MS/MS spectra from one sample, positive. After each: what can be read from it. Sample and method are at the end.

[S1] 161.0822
54.0346|206 "C3H4N+", 67.0297|106 "C3H3N2+ loss of C5H6N2", 68.0501|517 "C4H6N+ loss of C4H3N3", 79.0297|214 "C4H3N2+ loss of C4H6N2", 93.0452|809 "C5H5N2+ loss of C3H4N2", 95.0609|237 "C5H7N2+ loss of C3H2N2", 96.0447|341, 111.0557|132, 119.0604|199 "C7H7N2+ loss of CH2N2", 120.0559|946 "C6H6N3+ loss of C2H3N"
121.0637|312 "C6H7N3+•", 133.0648|493, 134.0714|256 "C7H8N3+ loss of HCN", 161.0821|1000 "precursor"
Assignment: Composition C8H9N4+; not identified further. Retention time: 0.0 min.

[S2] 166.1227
91.0529|38, 93.0700|155 "C7H9+ loss of C3H7NO", 94.0658|47 "C6H8N+ loss of C4H8O", 107.0854|117 "C8H11+ loss of C2H5NO", 125.0703|48, 148.1108|59, 163.1973|41, 166.1224|1000 "precursor"
Assignment: Composition C10H16NO+; not identified further. Retention time: 0.3 min.

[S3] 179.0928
59.0498|58 "C3H7O+", 68.0501|102 "C4H6N+", 95.0609|411 "C5H7N2+ loss of C3H4N2O", 110.0722|43 "C5H8N3+ loss of C3H3NO", 120.0559|62 "C6H6N3+ loss of C2H5NO", 137.0822|1000 "C6H9N4+ loss of C2H2O", 141.1580|47, 161.0959|57, 164.0404|67, 179.0924|124 "precursor"
Assignment: C8H11N4O+; most likely C8H10N4O as [M+H]+. No structure assigned. Retention time: 0.5 min.

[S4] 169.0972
70.0657|948 "C4H8N+ loss of C4H5NO2", 72.0450|90 "C3H6NO+ loss of C5H7NO", 96.0812|36, 98.0604|182 "C5H8NO+ loss of C3H5NO", 141.1022|84 "C7H13N2O+ loss of CO", 169.0971|1000 "precursor"
Assignment: Composition C8H13N2O2+; not identified further. Likely class: Carboxylic acids and derivatives. May be an in-source fragment. Retention time: 0.5 min.

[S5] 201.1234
60.0451|575 "C2H6NO+", 72.0450|48 "C3H6NO+", 86.0969|1000 "C5H12N+", 87.0558|102 "C3H7N2O+", 114.0916|128 "C6H12NO+ loss of C3H5NO2", 126.0912|44 "C7H12NO+ loss of C2H5NO2", 128.1071|188 "C7H14NO+ loss of C2H3NO2", 141.1022|69 "C7H13N2O+ loss of C2H4O2", 153.1022|198 "C8H13N2O+ loss of CH4O2", 155.1179|68 "C8H15N2O+ loss of CH2O2"
156.1020|95 "C8H14NO2+ loss of CH3NO", 173.1285|332 "C8H17N2O2+ loss of CO", 183.1128|120 "C9H15N2O2+ loss of H2O", 201.1233|339 "precursor"
Assignment: C9H17N2O3+; most likely C9H16N2O3 as [M+H]+. No structure assigned. Likely class: Carboxylic acids and derivatives. Retention time: 0.5 min.
Possible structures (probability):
- CC(C)CC1N=C(O)C(CO)N=C1O as [M+H]+: 0.30
- Cyclo-(Ile-Ser), CCC(C)C1NC(=O)C(CO)NC1=O as [M+H]+: 0.14
- Serylleucine, CC(C)CC(NC(=O)C(N)CO)C(=O)O as [M+H-H2O]+: 0.05
- something else: 0.51

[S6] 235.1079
57.0705|135 "C4H9+", 70.0656|67 "C4H8N+", 72.0449|51 "C3H6NO+", 107.0495|1000 "C7H7O+", 110.0716|142, 119.0496|59 "C8H7O+", 129.0660|290 "C5H9N2O2+", 136.0758|953 "C8H10NO+ loss of C4H5NO2", 162.0903|56, 164.0707|31
179.1066|131 "C11H15O2+ loss of CN2O", 207.1121|100 "C11H15N2O2+ loss of CO", 224.8752|36, 224.8963|41
Assignment: Composition C12H15N2O3+; not identified further. Likely class: Carboxylic acids and derivatives. Retention time: 0.6 min.

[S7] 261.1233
70.0658|1000 "C4H8N+ pyrrolinium (proline/pyrrolidine immonium)", 82.0366|47, 91.0548|45, 98.0605|188 "C5H8NO+", 107.0495|326 "C7H7O+ hydroxybenzyl", 113.0711|59 "C5H9N2O+", 117.1400|38, 136.0757|973 "C8H10NO+ tyrosine immonium", 147.0444|66 "C9H7O2+", 154.0743|82
155.0815|194 "C7H11N2O2+", 224.8913|68, 233.1282|75 "C13H17N2O2+ loss of CO", 261.1240|460 "precursor"
Assignment: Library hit: cyclo(tyrosyl-prolyl); C14H16N2O3; [M+H]+; O=C1C(Cc2ccc(O)cc2)N=C(O)C2CCCN12. Belongs to Organic acids and derivatives > Carboxylic acids and derivatives. Retention time: 0.6 min.

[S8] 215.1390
56.0502|194 "C3H6N+", 58.0658|190 "C3H8N+", 74.0606|134 "C3H8NO+", 85.0401|96 "C3H5N2O+", 86.0969|496 "C5H12N+", 113.0712|119 "C5H9N2O+", 114.0916|74 "C6H12NO+", 141.0661|128 "C6H9N2O2+ loss of C4H10O", 141.1022|570 "C7H13N2O+ loss of C3H6O2", 141.1385|210 "C8H17N2+ loss of C2H2O3"
169.1335|1000 "C9H17N2O+ loss of CH2O2", 187.1440|89 "C9H19N2O2+ loss of CO", 197.1283|321 "C10H17N2O2+ loss of H2O", 215.1392|189 "precursor"
Assignment: C10H19N2O3+; most likely C10H18N2O3 as [M+H]+. No structure assigned. Retention time: 0.7 min.
Possible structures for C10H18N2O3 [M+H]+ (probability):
- CC(C)CC1NC(=O)C(C(C)O)NC1=O: 0.20
- 3-butan-2-yl-6-(1-hydroxyethyl)piperazine-2,5-dione, CCC(C)C1NC(=O)C(C(C)O)NC1=O (in silico): 0.08
- something else: 0.72

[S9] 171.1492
55.0549|119 "C4H7+", 69.0704|41 "C5H9+", 72.0450|958 "C3H6NO+ loss of C6H13N", 72.0814|111 "C4H10N+ loss of C5H9NO", 83.0861|258 "C6H11+ loss of C3H8N2O", 86.0968|45 "C5H12N+ loss of C4H7NO", 89.0714|1000 "C3H9N2O+ loss of C6H10", 98.0968|64 "C6H12N+ loss of C3H7NO", 100.0759|52 "C5H10NO+ loss of C4H9N", 126.0915|66 "C7H12NO+ loss of C2H7N"
129.1022|68 "C6H13N2O+ loss of C3H6", 143.1185|23, 148.9769|26, 171.1493|775 "precursor"
Assignment: C9H19N2O+; most likely C9H18N2O as [M+H]+. No structure assigned. Retention time: 0.7 min.
Possible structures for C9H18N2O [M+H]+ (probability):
- 3-Cyclohexyl-1,1-dimethylurea, CN(C)C(=O)NC1CCCCC1: 0.38
- something else: 0.62

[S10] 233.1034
70.0658|144 "C4H8N+", 81.0453|38, 99.0555|50 "C4H7N2O+", 107.0495|77 "C7H7O+", 108.0559|1000 "C5H6N3+", 136.0506|118 "C6H6N3O+ loss of C5H7NO", 154.0608|146 "C6H8N3O2+ loss of C5H5N", 177.1136|70, 185.0912|27, 188.0821|24
205.1084|375 "C10H13N4O+ loss of CO", 215.0924|70 "C11H11N4O+ loss of H2O", 233.1033|978 "precursor"
Assignment: C11H13N4O2+; most likely C11H12N4O2 as [M+H]+. No structure assigned. Likely class: Carboxylic acids and derivatives. Retention time: 0.7 min.
Possible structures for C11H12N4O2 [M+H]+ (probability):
- O=C1C(=Cc2cnc[nH]2)N=C(O)C2CCCN12 (in silico): 0.21
- something else: 0.79

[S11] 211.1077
69.0704|83 "C5H9+", 70.0657|102 "C4H8N+", 73.0402|57 "C2H5N2O+", 85.0401|373 "C3H5N2O+", 86.0969|168 "C5H12N+", 96.0812|104 "C6H10N+", 98.0604|45 "C5H8NO+", 113.0347|180 "C4H5N2O2+ loss of C6H10O", 113.1075|415 "C6H13N2+ loss of C4H2O3", 124.0757|31
141.1021|1000 "C7H13N2O+ loss of C3H2O2", 169.0970|214 "C8H13N2O2+ loss of C2H2O", 183.1491|37, 211.1079|136 "precursor"
Assignment: Composition C10H15N2O3+; not identified further. Likely class: Carboxylic acids and derivatives. Retention time: 0.7 min.

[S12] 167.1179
70.0658|276 "C4H8N+ loss of C5H7NO", 79.0544|38 "C6H7+ loss of C3H8N2O", 83.0495|83 "C5H7O+ loss of C4H8N2", 85.0767|39 "C4H9N2+ loss of C5H6O", 93.0708|33 "C7H9+ loss of C2H6N2O", 111.0554|58 "C5H7N2O+ loss of C4H8", 115.9699|47, 116.9660|76, 121.1013|32, 124.0630|33
125.0711|234 "C6H9N2O+ loss of C3H6", 139.0865|460 "C7H11N2O+ loss of C2H4", 139.1226|118 "C8H15N2+ loss of CO", 167.1180|1000 "precursor"
Assignment: Composition C9H15N2O+; not identified further. Retention time: 0.7 min.

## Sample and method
Species: Bacillus subtilis
Acquired on: Q Exactive HF
Preparation in this study: Bacterial cultures with pooled xenobiotics sampled at several time points; LC-MS/MS on a Q Exactive HF.
Study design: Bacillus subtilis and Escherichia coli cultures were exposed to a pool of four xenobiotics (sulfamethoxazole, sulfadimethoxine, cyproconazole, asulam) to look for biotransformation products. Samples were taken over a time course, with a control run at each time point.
Run details: time: time point 8; method: Q Exactive HF
Project: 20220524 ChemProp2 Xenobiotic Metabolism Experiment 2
